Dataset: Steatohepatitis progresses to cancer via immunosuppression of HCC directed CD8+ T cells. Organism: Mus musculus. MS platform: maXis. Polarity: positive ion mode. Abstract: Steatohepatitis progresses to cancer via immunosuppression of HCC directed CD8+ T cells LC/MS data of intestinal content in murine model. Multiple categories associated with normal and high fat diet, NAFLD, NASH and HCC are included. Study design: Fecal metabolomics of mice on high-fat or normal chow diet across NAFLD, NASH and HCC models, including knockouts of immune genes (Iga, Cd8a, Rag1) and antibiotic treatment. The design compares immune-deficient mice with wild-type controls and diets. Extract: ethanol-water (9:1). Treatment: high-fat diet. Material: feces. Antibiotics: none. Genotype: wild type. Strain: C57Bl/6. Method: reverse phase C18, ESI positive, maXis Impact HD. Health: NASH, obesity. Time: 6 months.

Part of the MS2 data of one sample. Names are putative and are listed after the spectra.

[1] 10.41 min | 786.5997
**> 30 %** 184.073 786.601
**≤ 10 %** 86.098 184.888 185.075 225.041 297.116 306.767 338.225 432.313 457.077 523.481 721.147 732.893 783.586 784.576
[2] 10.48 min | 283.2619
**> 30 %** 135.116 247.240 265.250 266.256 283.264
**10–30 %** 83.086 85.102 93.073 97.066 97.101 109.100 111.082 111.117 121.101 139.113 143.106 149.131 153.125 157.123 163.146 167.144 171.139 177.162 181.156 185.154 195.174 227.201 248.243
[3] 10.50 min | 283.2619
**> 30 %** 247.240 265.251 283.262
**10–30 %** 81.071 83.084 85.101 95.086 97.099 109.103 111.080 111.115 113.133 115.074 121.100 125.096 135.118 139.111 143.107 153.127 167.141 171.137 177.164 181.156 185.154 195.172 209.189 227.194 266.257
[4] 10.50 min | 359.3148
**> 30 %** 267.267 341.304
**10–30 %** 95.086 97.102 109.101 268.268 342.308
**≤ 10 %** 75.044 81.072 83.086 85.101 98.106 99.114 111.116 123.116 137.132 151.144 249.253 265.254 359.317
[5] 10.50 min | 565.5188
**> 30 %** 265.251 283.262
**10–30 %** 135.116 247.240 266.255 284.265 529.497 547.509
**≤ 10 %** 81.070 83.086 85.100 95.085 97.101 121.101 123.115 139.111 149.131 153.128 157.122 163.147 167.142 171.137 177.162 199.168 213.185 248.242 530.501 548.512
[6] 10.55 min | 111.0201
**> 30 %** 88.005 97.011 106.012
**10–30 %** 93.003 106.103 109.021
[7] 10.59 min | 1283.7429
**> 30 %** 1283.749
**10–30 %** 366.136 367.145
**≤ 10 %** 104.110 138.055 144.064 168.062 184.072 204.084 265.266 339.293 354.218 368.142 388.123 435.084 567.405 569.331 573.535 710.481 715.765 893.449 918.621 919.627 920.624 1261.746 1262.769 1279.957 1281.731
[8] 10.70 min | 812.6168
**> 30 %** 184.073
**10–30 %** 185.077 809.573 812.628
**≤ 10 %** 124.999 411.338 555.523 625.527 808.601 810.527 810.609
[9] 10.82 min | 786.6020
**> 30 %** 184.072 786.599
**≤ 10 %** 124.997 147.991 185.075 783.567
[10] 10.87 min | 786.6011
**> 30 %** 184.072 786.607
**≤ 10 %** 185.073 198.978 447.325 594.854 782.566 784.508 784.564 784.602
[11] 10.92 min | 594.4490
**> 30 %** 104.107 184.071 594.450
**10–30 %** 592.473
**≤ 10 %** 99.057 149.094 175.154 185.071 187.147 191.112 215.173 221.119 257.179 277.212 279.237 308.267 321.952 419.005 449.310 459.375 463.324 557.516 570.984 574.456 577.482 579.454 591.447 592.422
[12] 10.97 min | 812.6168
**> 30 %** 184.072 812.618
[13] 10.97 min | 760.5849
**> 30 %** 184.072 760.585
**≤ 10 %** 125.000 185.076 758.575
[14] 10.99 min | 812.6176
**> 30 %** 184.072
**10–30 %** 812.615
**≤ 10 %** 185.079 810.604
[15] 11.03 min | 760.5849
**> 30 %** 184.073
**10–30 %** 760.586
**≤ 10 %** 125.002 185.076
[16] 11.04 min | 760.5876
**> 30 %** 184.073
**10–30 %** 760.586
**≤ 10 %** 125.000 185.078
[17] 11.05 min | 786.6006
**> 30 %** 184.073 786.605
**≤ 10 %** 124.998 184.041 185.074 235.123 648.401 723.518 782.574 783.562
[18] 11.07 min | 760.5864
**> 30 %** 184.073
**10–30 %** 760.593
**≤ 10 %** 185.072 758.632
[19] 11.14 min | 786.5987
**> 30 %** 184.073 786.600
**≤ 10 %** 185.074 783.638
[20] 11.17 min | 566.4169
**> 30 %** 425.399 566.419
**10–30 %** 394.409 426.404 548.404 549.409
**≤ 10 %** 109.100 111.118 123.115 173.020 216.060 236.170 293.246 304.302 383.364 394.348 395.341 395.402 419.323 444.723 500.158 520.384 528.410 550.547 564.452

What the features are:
1 (786.5997): PC 36:2, C44H84NO8P, [M+H]+; phosphatidylcholine by its class-specific fragments. Only the total of carbons and double bonds is known.
Peak assignments: m/z 786.601 C44H85NO8P+ (precursor) | m/z 184.073 C5H15NO4P+ | m/z 86.098 C5H12N+
2 (283.2619): The ion is C18H35O2+. Class: Fatty Acyls. Possibly formed in the source.
Peak assignments: m/z 283.264 C18H35O2+ (precursor) | m/z 265.250 C18H33O+ loss of H2O | m/z 247.240 C18H31+ loss of 2 H2O | m/z 227.201 C14H27O2+ loss of C4H8 | m/z 195.174 C13H23O+ loss of C5H12O | m/z 185.154 C11H21O2+ loss of C7H14 | m/z 171.139 C10H19O2+ | m/z 167.144 C11H19O+ | m/z 157.123 C9H17O2+ | m/z 149.131 C11H17+ | m/z 143.106 C8H15O2+ | m/z 135.116 C10H15+ | m/z 121.101 C9H13+ | m/z 111.117 C8H15+ | m/z 109.100 C8H13+ | m/z 97.101 C7H13+ | m/z 85.102 C6H13+ | m/z 83.086 C6H11+
3 (283.2619): The ion is C18H35O2+. Possibly formed in the source.
Peak assignments: m/z 283.262 C18H35O2+ (precursor) | m/z 265.251 C18H33O+ loss of H2O | m/z 247.240 C18H31+ loss of 2 H2O | m/z 209.189 C14H25O+ loss of C4H10O | m/z 195.172 C13H23O+ loss of C5H12O | m/z 185.154 C11H21O2+ loss of C7H14 | m/z 171.137 C10H19O2+ | m/z 167.141 C11H19O+ | m/z 153.127 C10H17O+ | m/z 143.107 C8H15O2+ | m/z 139.111 C9H15O+ | m/z 135.118 C10H15+ | m/z 125.096 C8H13O+ | m/z 121.100 C9H13+ | m/z 115.074 C6H11O2+ | m/z 113.133 C8H17+ | m/z 111.115 C8H15+ | m/z 111.080 C7H11O+ | m/z 95.086 C7H11+ | m/z 85.101 C6H13+ | m/z 83.084 C6H11+ | m/z 81.071 C6H9+
4 (359.3148): The ion is C21H43O4+.
Peak assignments: m/z 359.317 C21H43O4+ (precursor) | m/z 341.304 C21H41O3+ loss of H2O | m/z 267.267 C18H35O+ loss of C3H8O3 | m/z 137.132 C10H17+ | m/z 123.116 C9H15+ | m/z 109.101 C8H13+ | m/z 97.102 C7H13+ | m/z 95.086 C7H11+ | m/z 85.101 C6H13+ | m/z 83.086 C6H11+ | m/z 75.044 C3H7O2+
5 (565.5188): The ion is C36H69O4+. Class: Fatty Acyls.
Peak assignments: m/z 547.509 C36H67O3+ loss of H2O | m/z 529.497 C36H65O2+ loss of 2 H2O | m/z 283.262 C18H35O2+ | m/z 265.251 C18H33O+ | m/z 247.240 C18H31+ | m/z 213.185 C13H25O2+ | m/z 199.168 C12H23O2+ | m/z 177.162 C13H21+ | m/z 167.142 C11H19O+ | m/z 163.147 C12H19+ | m/z 153.128 C10H17O+ | m/z 149.131 C11H17+ | m/z 139.111 C9H15O+ | m/z 135.116 C10H15+ | m/z 121.101 C9H13+ | m/z 97.101 C7H13+ | m/z 95.085 C7H11+ | m/z 85.100 C6H13+ | m/z 83.086 C6H11+
6 (111.0201): No annotation.
7 (1283.7429): No confident match or formula.
8 (812.6168): PC 38:3, C46H86NO8P, [M+H]+; phosphatidylcholine by its class-specific fragments. Sum composition; the individual chains are not resolved.
Peak assignments: m/z 184.073 C5H15NO4P+
9 (786.6020): phosphatidylcholine; PC 36:2; C44H84NO8P; [M+H]+.
Peak assignments: m/z 786.599 C44H85NO8P+ (precursor) | m/z 184.072 C5H15NO4P+
10 (786.6011): The ion is C44H85NO8P+. Class: Glycerophospholipids. Estimated probability 0.92.
Peak assignments: m/z 184.072 C5H15NO4P+
11 (594.4490): Fragments are those of a lysophosphatidylcholine. Mass fits LPC 23:0, C31H64NO7P, as [M+H]+.
Peak assignments: m/z 594.450 C31H65NO7P+ (precursor) | m/z 187.147 C14H19+ | m/z 184.071 C5H15NO4P+ | m/z 104.107 C5H14NO+
12 (812.6168): Level 3: PC 38:3 | C46H86NO8P | [M+H]+. Only the total of carbons and double bonds is known.
Peak assignments: m/z 812.618 C46H87NO8P+ (precursor) | m/z 184.072 C5H15NO4P+
13 (760.5849): Fragments are those of a phosphatidylcholine. Mass fits PC 34:1, C42H82NO8P, as [M+H]+.
Peak assignments: m/z 760.585 C42H83NO8P+ (precursor) | m/z 184.072 C5H15NO4P+ | m/z 125.000 C2H6O4P+
14 (812.6176): Ion C46H87NO8P+, likely [M+H]+ of C46H86NO8P; structure open. Class: Glycerophospholipids.
Peak assignments: m/z 812.615 C46H87NO8P+ (precursor) | m/z 185.079 C9H13O4+ | m/z 184.072 C5H15NO4P+
15 (760.5849): phosphatidylcholine; PC 34:1; C42H82NO8P; [M+H]+.
Peak assignments: m/z 760.586 C42H83NO8P+ (precursor) | m/z 184.073 C5H15NO4P+
16 (760.5876): Ion C42H83NO8P+, likely [M+H]+ of C42H82NO8P; structure open. Class: Glycerophospholipids. Estimated probability 0.94.
Peak assignments: m/z 760.586 C42H83NO8P+ (precursor) | m/z 184.073 C5H15NO4P+
17 (786.6006): [M+H]+ of PC 36:2, C44H84NO8P (rule-based lipid annotation). Only the total of carbons and double bonds is known.
Peak assignments: m/z 786.605 C44H85NO8P+ (precursor) | m/z 184.073 C5H15NO4P+ | m/z 124.998 C2H6O4P+
18 (760.5864): phosphatidylcholine; PC 34:1; C42H82NO8P; [M+H]+.
Peak assignments: m/z 184.073 C5H15NO4P+
19 (786.5987): [M+H]+ of PC 36:2, C44H84NO8P (rule-based lipid annotation).
20 (566.4169): LPE 24:0, C29H60NO7P, [M+H]+; lysophosphatidylethanolamine by its class-specific fragments. The spectrum gives chain length, not branching or attachment site.
Peak assignments: m/z 566.419 C29H61NO7P+ (precursor) | m/z 548.404 C29H59NO6P+ loss of H2O | m/z 425.399 C27H53O3+ | m/z 293.246 C19H33O2+ | m/z 216.060 C5H15NO6P+ | m/z 173.020 C3H10O6P+
